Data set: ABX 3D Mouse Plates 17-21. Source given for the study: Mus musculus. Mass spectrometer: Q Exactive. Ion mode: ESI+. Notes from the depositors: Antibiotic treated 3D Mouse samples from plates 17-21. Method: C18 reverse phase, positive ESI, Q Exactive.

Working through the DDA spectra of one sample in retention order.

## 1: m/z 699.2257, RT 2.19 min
70.0653	4	C4H8N+
106.0650	100	C7H8N+
114.0006	8	C4H4NOS+
160.0425	29	C6H10NO2S+
164.0526	5	C9H10NS+
174.0547	26	C10H8NO2+
192.0474	22	C10H10NOS+
350.1164	14
-> The ion is C32H39N6O8S2+.
Candidates, with the chance of each: 0.30 Ampicillin, CC1(C)SC2C(NC(=O)C(N)c3ccccc3)C(=O)N2C1C(=O)O as [2M+H]+ | 0.12 CC1(C)SC(C(NC(=O)C(N)c2ccccc2)C(=O)NC(C(=O)NC2C(=O)N3C2SC(C)(C)C3C(=O)O)c2ccccc2)NC1C(=O)O as [M+H]+ | 0.58 something else

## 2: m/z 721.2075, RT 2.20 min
106.0651	5	C7H8N+
128.0472	6	C7H7NNa+
182.0244	82
196.0367	93	C10H7NNaO2+
197.0400	4
213.0632	24	C10H10N2NaO2+
267.0412	5
300.1141	5
311.0816	6
372.0984	100
373.1011	9
-> The ion is C32H38N6NaO8S2+. Class: Lactams.

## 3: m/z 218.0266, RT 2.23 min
60.8910	3
91.0540	5
100.0686	4
105.0337	4	C7H5O+
121.0106	40	C7H5S+
135.0262	27	C8H7S+
147.0265	6	C9H7S+
156.0443	7	C10H6NO+
162.0373	68	C9H8NS+
163.0396	5
185.0471	20	C11H7NO2+•
190.0320	41	C10H8NOS+
218.0269	100	C11H8NO2S+ (precursor)
-> The ion is C11H8NO2S+.

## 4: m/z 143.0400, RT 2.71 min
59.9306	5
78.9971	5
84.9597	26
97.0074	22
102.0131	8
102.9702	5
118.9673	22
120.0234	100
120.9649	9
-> Unknown.

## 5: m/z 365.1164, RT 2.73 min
87.0264	32	C4H7S+
91.0542	14	C7H7+
106.0650	12	C7H8N+
114.0372	24	C5H8NS+
115.0501	13	C4H7N2O2+
118.0650	17	C8H8N+
127.0500	52	C5H7N2O2+
160.0426	100	C6H10NO2S+
173.0711	18	C10H9N2O+
178.0861	50	C10H12NO2+
187.0534	16
201.0655	33	C11H9N2O2+
205.0970	55	C11H13N2O2+
216.0653	13	C12H10NO3+
219.0756	21	C11H11N2O3+
233.0918	53	C12H13N2O3+
285.1224	22	C16H17N2O3+
289.1000	23	C15H17N2O2S+
305.0955	18	C15H17N2O3S+
319.1103	23	C16H19N2O3S+
333.0901	29	C16H17N2O4S+
365.1162	57	C17H21N2O5S+ (precursor)
-> Likely formula C17H20N2O5S ([M+H]+, ion C17H21N2O5S+).

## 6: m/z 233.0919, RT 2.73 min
70.0290	6	C3H4NO+
81.0448	10	C4H5N2+
88.0392	7	C3H6NO2+
91.0541	46	C7H7+
95.0602	12	C5H7N2+
102.0550	9	C4H8NO2+
116.0491	6	C8H6N+
118.0649	40	C8H8N+
130.0652	14	C9H8N+
132.0442	14	C8H6NO+
145.0758	48	C9H9N2+
146.0600	11	C9H8NO+
156.0443	8	C10H6NO+
173.0708	96	C10H9N2O+
174.0782	21	C10H10N2O+•
176.0705	7	C10H10NO2+
188.0711	9	C11H10NO2+
201.0656	13	C11H9N2O2+
205.0970	69	C11H13N2O2+
216.0653	24	C12H10NO3+
219.0762	41	C11H11N2O3+
233.0919	100	C12H13N2O3+ (precursor)
-> The ion is C12H13N2O3+.

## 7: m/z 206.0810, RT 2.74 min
60.0448	7	C2H6NO+
88.0392	100	C3H6NO2+
91.0541	30	C7H7+
118.0649	57	C8H8N+
119.0491	6	C8H7O+
121.0647	5	C8H9O+
145.0760	10
146.0599	22	C9H8NO+
161.0595	15	C10H9O2+
178.0860	30	C10H12NO2+
189.0541	10	C11H9O3+
206.0808	22	C11H12NO3+ (precursor)
-> The ion is C11H12NO3+.

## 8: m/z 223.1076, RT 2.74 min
91.0541	7	C7H7+
106.0650	56	C7H8N+
118.0649	27	C8H8N+
146.0598	7	C9H8NO+
178.0860	100	C10H12NO2+
206.0814	19	C11H12NO3+
-> The ion is C11H15N2O3+. Class: Carboxylic acids and derivatives.

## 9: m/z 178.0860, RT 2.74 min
91.0541	50	C7H7+
118.0649	100	C8H8N+
119.0491	9	C8H7O+
155.9749	4
178.0860	42	C10H12NO2+ (precursor)
-> The ion is C10H12NO2+.

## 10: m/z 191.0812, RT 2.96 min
73.0398	100	C2H5N2O+
85.0395	33	C3H5N2O+
91.0541	20	C7H7+
104.0493	17	C7H6N+
106.0651	21	C7H8N+
113.0342	39	C4H5N2O2+
118.0649	49	C8H8N+
120.0808	12	C8H10N+
139.9825	5
146.0598	49	C9H8NO+
149.0705	30	C8H9N2O+
163.0863	15	C9H11N2O+
167.9769	7
174.0547	6	C10H8NO2+
191.0810	51	C10H11N2O2+ (precursor)
-> Likely formula C10H10N2O2 ([M+H]+, ion C10H11N2O2+).

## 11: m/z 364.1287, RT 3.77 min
91.0540	8	C7H7+
118.0649	42	C8H8N+
146.0598	12	C9H8NO+
164.0703	100	C9H10NO2+
173.0705	11	C10H9N2O+
192.0651	19	C10H10NO3+
206.0961	14	C15H12N+
231.0760	9	C12H11N2O3+
261.1017	21	C17H13N2O+
364.1288	22	C20H18N3O4+ (precursor)
-> The ion is C20H18N3O4+.

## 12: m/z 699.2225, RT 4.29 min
87.0260	5	C4H7S+
106.0650	100	C7H8N+
107.0681	5
118.0652	5	C8H8N+
146.0596	13	C9H8NO+
160.0428	28	C6H10NO2S+
163.0862	4	C9H11N2O+
173.0708	22	C10H9N2O+
174.0543	4	C10H8NO2+
191.0814	14	C10H11N2O2+
201.0656	33
208.1078	19	C10H14N3O2+
213.0656	12
259.0712	7
287.0839	6
333.0898	71
-> Likely formula C32H38N6O8S2 ([M+H]+, ion C32H39N6O8S2+). Class: Peptidomimetics.
Candidates, with the chance of each: 0.30 CC1(C)SC(C(NC(=O)C(N)c2ccccc2)C(=O)NC(C(=O)NC2C(=O)N3C2SC(C)(C)C3C(=O)O)c2ccccc2)NC1C(=O)O as [M+H]+ | 0.20 Ampicillin, CC1(C)SC2C(NC(=O)C(N)c3ccccc3)C(=O)N2C1C(=O)O as [2M+H]+ | 0.50 something else

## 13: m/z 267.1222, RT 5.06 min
50.9832	5
54.9676	4
57.0340	10	C3H5O+
61.0288	9	C2H5O2+
69.0337	47	C4H5O+
83.0493	12	C5H7O+
85.0285	13	C4H5O2+
93.0697	39	C7H9+
121.0645	100	C8H9O+
129.0546	7	C6H9O3+
141.9591	5
192.9110	12
202.8962	26
220.9051	65
221.9058	6
238.9182	10
-> The ion is C14H19O5+.

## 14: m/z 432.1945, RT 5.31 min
70.0655	9	C4H8N+
74.0643	6
100.1118	100	C6H14N+
105.0698	65	C8H9+
106.0651	74	C7H8N+
114.0011	14	C4H4NOS+
114.0369	7	C5H8NS+
117.0690	7	C9H9+
118.0653	9	C8H8N+
118.8590	5
121.0649	10	C8H9O+
140.1074	23	C8H14NO+
148.1774	6
160.0424	94	C6H10NO2S+
164.0526	11	C9H10NS+
174.0551	32	C10H8NO2+
188.1431	89	C13H18N+
192.0475	12	C10H10NOS+
193.0608	8	C9H9N2O3+
276.2586	7
299.1421	45	C14H23N2O3S+
432.1960	39	C22H30N3O4S+ (precursor)
-> Best formula C22H29N3O4S as [M+H]+; not identified further.
